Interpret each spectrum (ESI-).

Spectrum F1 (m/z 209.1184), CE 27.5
83.0502:28[C5H7O- (loss of C7H10O2)] 95.0501:7[C6H7O- (loss of C6H10O2)] 97.0659:75[C6H9O- (loss of C6H8O2)] 109.0659:13[C7H9O- (loss of C5H8O2)] 111.0450:5[C6H7O2- (loss of C6H10O)] 113.0607:7[C6H9O2- (loss of C6H8O)] 121.0296:35[C7H5O2- (loss of C5H12O)] 135.0816:24[C9H11O- (loss of C3H6O2)] 139.0764:9[C8H11O2- (loss of C4H6O)] 153.0921:9[C9H13O2- (loss of C3H4O)] 163.1127:8[C11H15O- (loss of CH2O2)] 165.0919:25[C10H13O2- (loss of C2H4O)] 191.1078:21[C12H15O2- (loss of H2O)] 209.1182:100[C12H17O3- (precursor)]
Composition C12H17O3-; not identified further. (p = 1.00).

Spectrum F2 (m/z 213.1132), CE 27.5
135.0816:23[C9H11O- (loss of C2H6O3)] 137.0972:100[C9H13O- (loss of C2H4O3)] 138.1006:4 213.1135:4[C11H17O4- (precursor)]
Composition C11H17O4-; not identified further. (p = 1.00).

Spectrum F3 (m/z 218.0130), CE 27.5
59.0139:2[C2H3O2- (loss of C5H5NO3S)] 71.0137:1 71.0502:1 79.9574:41 80.9652:23[HO3S- (loss of C7H7NO2)] 86.0247:2[C3H4NO2- (loss of C4H4O3S)] 88.0405:7[C3H6NO2- (loss of C4H2O3S)] 106.9810:23[C2H3O3S- (loss of C5H5NO2)] 110.0249:5[C5H4NO2- (loss of C2H4O3S)] 146.0829:3 218.0130:100[C7H8NO5S- (precursor)]
Likely formula C7H9NO5S ([M-H]-, ion C7H8NO5S-). (p = 0.87).
Ranked candidates for C7H9NO5S [M-H]-: 6-methyl-1-nitrocyclohexa-2,4-diene-1-sulfonic acid, CC1C=CC=CC1([N+](=O)[O-])S(=O)(=O)O (0.08); O=C(NCCS(=O)(=O)O)c1ccco1 (in silico) (0.06); 4-methyl-1-nitrocyclohexa-2,4-diene-1-sulfonic acid, CC1=CCC([N+](=O)[O-])(S(=O)(=O)O)C=C1 (0.04); not listed (0.82)

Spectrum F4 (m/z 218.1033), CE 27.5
71.0138:10[C3H3O2- (loss of C6H13NO3)] 71.0502:20[C4H7O- (piece *C(C)(C)CO)] 88.0404:100[C3H6NO2- (loss of C6H10O3)] 99.0451:7[C5H7O2- (loss of C4H9NO3)] 146.0823:52[C6H12NO3- (piece *NC(=O)C(O)C(C)(C)CO)] 218.1033:23[C9H16NO5- (precursor)]
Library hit: pantothenic acid; C9H17NO5; [M-H]-; CC(C)(CO)C(O)C(=O)NCCC(=O)O.

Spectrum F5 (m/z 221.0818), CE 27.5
59.0139:3 138.0324:19[C7H6O3-•] 163.0403:8[C9H7O3- (loss of C3H6O)] 191.0353:19[C10H7O4- (loss of C2H6)] 192.0430:100[C10H8O4-•] 193.0462:4 221.0820:36[C12H13O4- (precursor)]
Likely formula C12H14O4 ([M-H]-, ion C12H13O4-). (p = 0.99).
Ranked candidates for C12H14O4 [M-H]-: 7-ethyl-7,8-dihydroxy-6,8-dihydro-5H-naphthalene-1,4-dione, CCC1(O)CCC2=C(C(=O)C=CC2=O)C1O (0.07); CCC1CCC(=O)c2c1cc(O)c(O)c2O (in silico) (0.05); not listed (0.88)

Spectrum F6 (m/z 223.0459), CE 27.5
55.0187:6[C3H3O- (loss of C4H8O7)] 57.0345:20[C3H5O- (loss of C4H6O7)] 59.0138:9[C2H3O2- (loss of C5H8O6)] 71.0138:11[C3H3O2- (loss of C4H8O6)] 72.9932:5[C2HO3- (loss of C5H10O5)] 75.0087:5[C2H3O3- (loss of C5H8O5)] 83.0138:11[C4H3O2- (loss of C3H8O6)] 85.0295:100[C4H5O2- (loss of C3H6O6)] 101.0245:12[C4H5O3- (loss of C3H6O5)] 111.0089:45[C5H3O3- (loss of C2H8O5)] 129.0195:26[C5H5O4- (loss of C2H6O4)] 147.0300:8[C5H7O5- (loss of C2H4O3)] 205.0353:39[C7H9O7- (loss of H2O)] 223.0457:32[C7H11O8- (precursor)]
Likely formula C7H12O8 ([M-H]-, ion C7H11O8-). (p = 1.00).
Ranked candidates for C7H12O8 [M-H]-: 2,3,5-trihydroxy-4-methoxyhexanedioic acid, COC(C(O)C(=O)O)C(O)C(O)C(=O)O (0.40); 2,3,5,6-tetrahydroxyheptanedioic acid, O=C(O)C(O)C(O)CC(O)C(O)C(=O)O (0.05); 2,3,4,5-tetrahydroxy-3-methylhexanedioic acid, CC(O)(C(O)C(=O)O)C(O)C(O)C(=O)O (0.04); 2,3,4,5-tetrahydroxy-2-methylhexanedioic acid, CC(O)(C(=O)O)C(O)C(O)C(O)C(=O)O (0.03); not listed (0.48)

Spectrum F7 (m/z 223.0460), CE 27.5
55.0188:5[C3H3O- (loss of C4H8O7)] 57.0345:20[C3H5O- (loss of C4H6O7)] 59.0138:9[C2H3O2- (loss of C5H8O6)] 71.0139:15[C3H3O2- (loss of C4H8O6)] 75.0088:7[C2H3O3- (loss of C5H8O5)] 83.0139:11[C4H3O2- (loss of C3H8O6)] 85.0296:100[C4H5O2- (loss of C3H6O6)] 87.0087:5[C3H3O3- (loss of C4H8O5)] 101.0245:10[C4H5O3- (loss of C3H6O5)] 111.0089:45[C5H3O3- (loss of C2H8O5)] 129.0195:28[C5H5O4- (loss of C2H6O4)] 147.0299:6[C5H7O5- (loss of C2H4O3)] 205.0354:36[C7H9O7- (loss of H2O)] 223.0459:31[C7H11O8- (precursor)]
Likely formula C7H12O8 ([M-H]-, ion C7H11O8-). (p = 1.00).
Ranked candidates for C7H12O8 [M-H]-: 2,3,5-trihydroxy-4-methoxyhexanedioic acid, COC(C(O)C(=O)O)C(O)C(O)C(=O)O (0.40); 2,3,5,6-tetrahydroxyheptanedioic acid, O=C(O)C(O)C(O)CC(O)C(O)C(=O)O (0.05); 2,3,4,5-tetrahydroxy-3-methylhexanedioic acid, CC(O)(C(O)C(=O)O)C(O)C(O)C(=O)O (0.04); 2,3,4,5-tetrahydroxy-2-methylhexanedioic acid, CC(O)(C(=O)O)C(O)C(O)C(O)C(=O)O (0.03); not listed (0.48)

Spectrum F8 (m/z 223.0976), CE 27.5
59.0137:8[C2H3O2- (loss of C10H12O2)] 61.9883:5 67.0551:4[C5H7- (loss of C7H8O4)] 73.0292:5[C3H5O2- (loss of C9H10O2)] 135.1182:27[C10H15- (loss of C2O4)] 161.0973:5[C11H13O- (loss of CH2O3)] 176.9826:5 179.1077:100[C11H15O2- (loss of CO2)] 180.1105:6 193.0134:4 194.9931:7 205.0867:7[C12H13O3- (loss of H2O)] 208.0374:5 223.0965:12[C12H15O4- (precursor)]
Likely formula C12H16O4 ([M-H]-, ion C12H15O4-). (p = 0.97).

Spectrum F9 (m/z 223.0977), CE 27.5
59.0138:13[C2H3O2- (loss of C10H12O2)] 71.0142:6[C3H3O2- (loss of C9H12O2)] 85.0295:7[C4H5O2- (loss of C8H10O2)] 99.0088:6[C4H3O3- (loss of C8H12O)] 101.0246:7[C4H5O3- (loss of C8H10O)] 135.1181:33[C10H15- (loss of C2O4)] 151.0034:6 161.0971:9[C11H13O- (loss of CH2O3)] 176.9834:7 179.0714:6[C10H11O3- (loss of C2H4O)] 179.1079:100[C11H15O2- (loss of CO2)] 180.1106:7 193.0150:6 194.9926:6
Likely formula C12H16O4 ([M-H]-, ion C12H15O4-). (p = 0.94).

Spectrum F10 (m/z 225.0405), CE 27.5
57.0345:11[C3H5O- (loss of C7H4O5)] 97.0296:5[C5H5O2- (loss of C5H4O4)] 125.0245:100[C6H5O3- (loss of C4H4O3)] 137.0609:6[C8H9O2- (loss of C2O4)] 181.0508:3 225.0404:5[C10H9O6- (precursor)]
Likely formula C10H10O6 ([M-H]-, ion C10H9O6-). (p = 1.00).

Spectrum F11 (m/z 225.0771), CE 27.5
93.0346:19[C6H5O- (loss of C5H8O4)] 105.0711:26[C8H9- (loss of C3H4O5)] 120.0584:52[C8H8O-•] 121.0294:15[C7H5O2- (loss of C4H8O3)] 121.0661:88[C8H9O- (loss of C3H4O4)] 123.0815:36[C8H11O- (loss of C3H2O4)] 135.0817:43[C9H11O- (loss of C2H2O4)] 137.0245:19[C7H5O3- (loss of C4H8O2)] 149.0609:93[C9H9O2- (loss of C2H4O3)] 166.0634:62[C9H10O3-•] 181.0871:92[C10H13O3- (loss of CO2)] 193.0507:16[C10H9O4- (loss of CH4O)] 210.0536:23[C10H10O5-•] 225.0766:100[C11H13O5- (precursor)]
Composition C11H13O5-; not identified further. (p = 1.00).

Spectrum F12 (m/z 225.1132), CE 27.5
59.0137:3[C2H3O2- (loss of C10H14O2)] 65.0031:4 93.0345:4 97.0294:12[C5H5O2- (loss of C7H12O2)] 99.0086:4 109.0660:5[C7H9O- (loss of C5H8O3)] 110.0373:4 136.9883:4 142.0269:5 163.1128:12[C11H15O- (loss of CH2O3)] 181.1234:34[C11H17O2- (loss of CO2)] 207.1025:73[C12H15O3- (loss of H2O)] 208.1060:5 225.1130:100[C12H17O4- (precursor)]
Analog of 5-(4-methyl-5-oxo-2H-furan-3-yl)pentanoic acid (CC1=C(CCCCC(=O)O)COC1=O); mass difference +28.0313, +C2H4. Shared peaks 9, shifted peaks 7. Formula C12H18O4, [M-H]-. The formula is firmer than the structure.

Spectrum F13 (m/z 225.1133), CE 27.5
59.0138:6[C2H3O2- (loss of C10H14O2)] 93.0344:4 97.0295:11[C5H5O2- (loss of C7H12O2)] 109.0659:20[C7H9O- (loss of C5H8O3)] 110.0376:4 135.0817:4[C9H11O- (loss of C3H6O3)] 136.9880:3 137.0240:3[C7H5O3- (loss of C5H12O)] 142.0272:5 163.1129:19[C11H15O- (loss of CH2O3)] 181.1234:16[C11H17O2- (loss of CO2)] 207.1025:79[C12H15O3- (loss of H2O)] 208.1058:3 225.1131:100[C12H17O4- (precursor)]
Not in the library, but it fragments like 5-(4-methyl-5-oxo-2H-furan-3-yl)pentanoic acid (CC1=C(CCCCC(=O)O)COC1=O) offset by +28.0313 = +C2H4. (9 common, 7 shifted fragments) So [M-H]- of C12H18O4. The formula is firmer than the structure.

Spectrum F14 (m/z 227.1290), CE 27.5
83.0503:8[C5H7O- (loss of C7H12O3)] 84.0217:5 163.1129:5[C11H15O- (loss of CH2O2 + H2O)] 165.1283:4[C11H17O- (loss of CH2O3)] 209.1182:100[C12H17O3- (loss of H2O)] 210.1218:5 227.1288:4[C12H19O4- (precursor)]
Composition C12H19O4-; not identified further. (p = 1.00).

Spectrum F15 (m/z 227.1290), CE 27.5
57.0343:1[C3H5O- (loss of C9H14O3)] 83.0503:3[C5H7O- (loss of C7H12O3)] 84.0218:2 97.0658:2[C6H9O- (loss of C6H10O3)] 111.0087:2 111.0818:5[C7H11O- (loss of C5H8O3)] 163.1127:2 165.1285:31[C11H17O- (loss of CH2O3)] 183.1390:39[C11H19O2- (loss of CO2)] 184.1425:2 199.1341:3 209.1183:47[C12H17O3- (loss of H2O)] 210.1216:2 227.1290:100[C12H19O4- (precursor)]
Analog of 5-(4-methyl-5-oxo-2H-furan-3-yl)pentanoic acid (CC1=C(CCCCC(=O)O)COC1=O); mass difference +30.0470, +C2H6. (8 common, 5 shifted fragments) That gives C12H20O4 ([M-H]-). The scaffold is a hypothesis. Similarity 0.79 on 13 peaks.

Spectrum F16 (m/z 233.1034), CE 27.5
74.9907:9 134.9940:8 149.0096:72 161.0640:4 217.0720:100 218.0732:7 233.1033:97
Unassigned.

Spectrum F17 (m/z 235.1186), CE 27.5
55.0188:12[C3H3O- (loss of C7H16O5)] 59.0138:74[C2H3O2- (loss of C8H16O4)] 71.0138:94[C3H3O2- (loss of C7H16O4)] 73.0295:40[C3H5O2- (loss of C7H14O4)] 83.0139:27[C4H3O2- (loss of C6H16O4)] 85.0295:60[C4H5O2- (loss of C6H14O4)] 99.0088:18[C4H3O3- (loss of C6H16O3)] 101.0244:100[C4H5O3- (loss of C6H14O3)] 101.0428:17 113.0246:36[C5H5O3- (loss of C5H14O3)] 129.0380:36 147.0486:17 161.0456:20[C6H9O5- (loss of C4H10O)] 235.1178:20[C10H19O6- (precursor)]
Likely formula C10H20O6 ([M-H]-, ion C10H19O6-). Likely class: Organooxygen compounds. (p = 0.97).
Ranked candidates for C10H20O6 [M-H]-: 2-(hydroxymethyl)-6-(2-methylpropoxy)oxane-3,4,5-triol, CC(C)COC1OC(CO)C(O)C(O)C1O (0.08); Butyl-a-glucopyranoside, CCCCOC1OC(CO)C(O)C(O)C1O (0.05); 2,5-bis(hydroxymethyl)-2-(2-methylpropoxy)oxolane-3,4-diol, CC(C)COC1(CO)OC(CO)C(O)C1O (0.03); not listed (0.84)

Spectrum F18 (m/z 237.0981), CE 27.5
55.0188:11[C3H3O- (loss of C6H14O6)] 59.0138:75[C2H3O2- (loss of C7H14O5)] 71.0139:88[C3H3O2- (loss of C6H14O5)] 73.0295:32[C3H5O2- (loss of C6H12O5)] 83.0140:19[C4H3O2- (loss of C5H14O5)] 85.0296:57[C4H5O2- (loss of C5H12O5)] 87.0088:10[C3H3O3- (loss of C6H14O4)] 89.0244:9[C3H5O3- (loss of C6H12O4)] 95.0138:9[C5H3O2- (loss of C4H14O5)] 99.0088:12[C4H3O3- (loss of C5H14O4)] 101.0245:100[C4H5O3- (loss of C5H12O4)] 113.0247:35[C5H5O3- (loss of C4H12O4)] 161.0456:35[C6H9O5- (loss of C3H8O2)] 237.0978:18[C9H17O7- (precursor)]
Composition C9H17O7-; not identified further. Likely class: Organooxygen compounds. (p = 1.00).

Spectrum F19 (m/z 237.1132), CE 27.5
55.0188:100[C3H3O- (loss of C10H14O3)] 87.0451:54[C4H7O2- (loss of C9H10O2)] 159.0816:12[C11H11O- (loss of C2H6O3)] 161.0971:43[C11H13O- (loss of C2H4O3)] 237.1132:8[C13H17O4- (precursor)]
Likely formula C13H18O4 ([M-H]-, ion C13H17O4-). (p = 0.93).

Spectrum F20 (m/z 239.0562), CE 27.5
97.0295:3 99.0089:8[C4H3O3- (loss of C7H8O3)] 124.0167:40[C6H4O3-•] 134.0376:5 139.0402:100[C7H7O3- (loss of C4H4O3)] 152.0116:14[C7H4O4-•] 162.0323:6 177.0558:10[C10H9O3- (loss of CH2O3)] 180.0430:15[C9H8O4-•] 195.0664:17[C10H11O4- (loss of CO2)] 239.0561:16[C11H11O6- (precursor)]
Likely formula C11H12O6 ([M-H]-, ion C11H11O6-). (p = 0.99).
Ranked candidates for C11H12O6 [M-H]-: COc1cc(O)c(C(=O)CCC(=O)O)c(O)c1 (in silico) (0.20); not listed (0.80)

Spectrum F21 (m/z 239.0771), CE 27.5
59.0138:100[C2H3O2- (loss of C6H12O6)] 70.0530:10 71.0139:5[C3H3O2- (loss of C5H12O6)] 85.0295:8[C4H5O2- (loss of C4H10O6)] 87.0088:25[C3H3O3- (loss of C5H12O5)] 99.0087:3 117.0195:5[C4H5O4- (loss of C4H10O4)] 125.0247:4[C6H5O3- (loss of C2H10O5)] 161.0456:21[C6H9O5- (loss of C2H6O3)] 179.0561:93[C6H11O6- (loss of C2H4O2)]
Composition C8H15O8-; not identified further. (p = 1.00).

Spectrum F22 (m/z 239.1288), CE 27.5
101.0609:9[C5H9O2- (loss of C8H10O2)] 109.0658:5[C7H9O- (loss of C6H10O3)] 111.0817:5[C7H11O- (loss of C6H8O3)] 139.0402:15[C7H7O3- (loss of C6H12O)] 154.0636:34[C8H10O3-•] 167.1441:11[C11H19O- (loss of C2O3)] 179.1081:4[C11H15O2- (loss of C2H4O2)] 182.0586:3 195.1390:100[C12H19O2- (loss of CO2)] 196.1420:5 239.1281:5[C13H19O4- (precursor)]
Likely formula C13H20O4 ([M-H]-, ion C13H19O4-). (p = 0.99).
Ranked candidates for C13H20O4 [M-H]-: CC(C)CC(=O)C1=C(O)C(CC(C)C)OC1=O (0.07); CC(C)(C)C(=O)C1(O)OC(=O)C=C1C(C)(C)C (in silico) (0.07); not listed (0.86)

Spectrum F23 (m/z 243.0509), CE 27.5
59.0138:5[C2H3O2- (loss of C8H8O5)] 107.0139:5 111.0089:5[C5H3O3- (loss of C5H8O4)] 123.0089:4 124.0166:3[C6H4O3-•] 125.0245:19[C6H5O3- (loss of C4H6O4)] 127.0036:2[C5H3O4- (loss of C5H8O3)] 136.9877:4 139.0038:6 140.0115:8[C6H4O4-•] 151.0036:3 168.0062:8[C7H4O5-•] 169.0141:32[C7H5O5- (loss of C3H6O2)] 243.0508:100[C10H11O7- (precursor)]
Composition C10H11O7-; not identified further. (p = 1.00).

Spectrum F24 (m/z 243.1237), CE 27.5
71.0502:5[C4H7O- (loss of C8H12O4)] 97.0294:7[C5H5O2- (loss of C7H14O3)] 99.0089:25[C4H3O3- (piece *C(=O)CCC(=O)O)] 125.0972:7[C8H13O- (loss of C4H6O4)] 142.0270:4 163.1128:13[C11H15O- (loss of CH4O4)] 181.1235:30[C11H17O2- (loss of CH2O3)] 199.1340:22[C11H19O3- (loss of CO2)] 207.1026:54[C12H15O3- (loss of 2 H2O)] 225.1133:100[C12H17O4- (loss of H2O)] 226.1167:6 243.1237:94[C12H19O5- (precursor)]
Putatively 4-Oxododecanedioic acid (C12H20O5, [M-H]-): C(=O)(CCCCCCCC(=O)O)CCC(=O)O Lipid shorthand: FA 12:2;O3.

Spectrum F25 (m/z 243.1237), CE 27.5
59.0138:59[C2H3O2- (loss of C10H16O3)] 99.0088:5[C4H3O3- (loss of C8H16O2)] 111.0087:4[C5H3O3- (loss of C7H16O2)] 123.0089:9 139.1129:39[C9H15O- (loss of C3H4O4)] 151.0038:6 167.0166:6 181.1234:26[C11H17O2- (loss of CH2O3)] 183.0298:24 183.1025:48[C10H15O3- (loss of C2H4O2)] 199.1337:26[C11H19O3- (loss of CO2)] 207.1025:13[C12H15O3- (loss of 2 H2O)] 225.1131:40[C12H17O4- (loss of H2O)] 243.1236:100[C12H19O5- (precursor)]
Composition C12H19O5-; not identified further. (p = 1.00).

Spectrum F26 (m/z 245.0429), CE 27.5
78.9590:100[O3P- (loss of C6H14O5)] 96.9696:9[H2O4P- (loss of C6H12O4)] 152.9958:72[C3H6O5P- (loss of C3H8O3)] 171.0064:31[C3H8O6P- (loss of C3H6O2)] 245.0431:69[C6H14O8P- (precursor)]
Composition C6H14O8P-; not identified further. (p = 1.00).

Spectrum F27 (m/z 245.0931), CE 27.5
58.0298:21[C2H4NO- (loss of C11H9NO2)] 70.0297:16[C3H4NO- (loss of C10H9NO2)] 72.0092:6[C2H2NO2- (loss of C11H11NO)] 74.0247:100[C2H4NO2- glycinate] 98.0248:23[C4H4NO2- (loss of C9H9NO)] 116.0355:27[C4H6NO3- (piece *C(NC(C)=O)C(=O)O)] 116.0506:36[C8H6N- (piece *c1c[nH]c2ccccc12)] 130.0661:4[C9H8N- (piece *Cc1c[nH]c2ccccc12)] 142.0661:9[C10H8N- (loss of C3H5NO3)] 159.0928:7[C10H11N2- (loss of C3H2O3)] 201.1036:7[C12H13N2O- (loss of CO2)] 203.0827:85[C11H11N2O2- (loss of C2H2O)] 204.0864:4 245.0930:77[C13H13N2O3- (precursor)]
Neutral formula C13H14N2O3 ([M-H]-); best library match N-Acetyltryptophan, SMILES CC(=O)NC(Cc1c[nH]c2ccccc12)C(=O)O. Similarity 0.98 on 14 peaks.

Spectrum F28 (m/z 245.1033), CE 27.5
59.0139:20[C2H3O2- (loss of C9H14O4)] 71.0138:13[C3H3O2- (loss of C8H14O4)] 87.0089:17[C3H3O3- (loss of C8H14O3)] 89.0245:11[C3H5O3- (loss of C8H12O3)] 97.0659:15[C6H9O- (loss of C5H8O5)] 99.0818:9[C6H11O- (loss of C5H6O5)] 109.0663:6[C7H9O- (loss of C4H8O5)] 127.0766:100[C7H11O2- (loss of C4H6O4)] 129.0922:7[C7H13O2- (loss of C4H4O4)] 130.0876:7 137.0611:7[C8H9O2- (loss of C3H8O4)] 139.0767:11[C8H11O2- (loss of C3H6O4)] 155.0715:47[C8H11O3- (loss of C3H6O3)] 245.1022:7[C11H17O6- (precursor)]
Likely formula C11H18O6 ([M-H]-, ion C11H17O6-). (p = 0.98).

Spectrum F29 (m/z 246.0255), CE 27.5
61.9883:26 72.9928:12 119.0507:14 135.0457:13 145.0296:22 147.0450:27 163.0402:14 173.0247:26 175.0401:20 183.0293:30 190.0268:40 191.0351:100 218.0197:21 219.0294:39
No confident match or formula.

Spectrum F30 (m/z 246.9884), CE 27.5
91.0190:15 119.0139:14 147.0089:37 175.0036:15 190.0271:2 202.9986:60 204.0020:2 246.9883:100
Level 3: related to the [M-H]- ion of Brevifolincarboxylic acid, O=C1CC(C(=O)O)c2c1oc(=O)c1cc(O)c(O)c(O)c21, with -C2H4O (-44.0262 Da). 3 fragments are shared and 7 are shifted. So [M-H]- of C11H4O7. The formula is firmer than the structure.

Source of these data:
Study organism: Toxicodendron succedaneum
MS platform: Q Exactive
Data set: Reference metabolome of Toxicodendron succedaneum, several tissues, redundant spectra removed
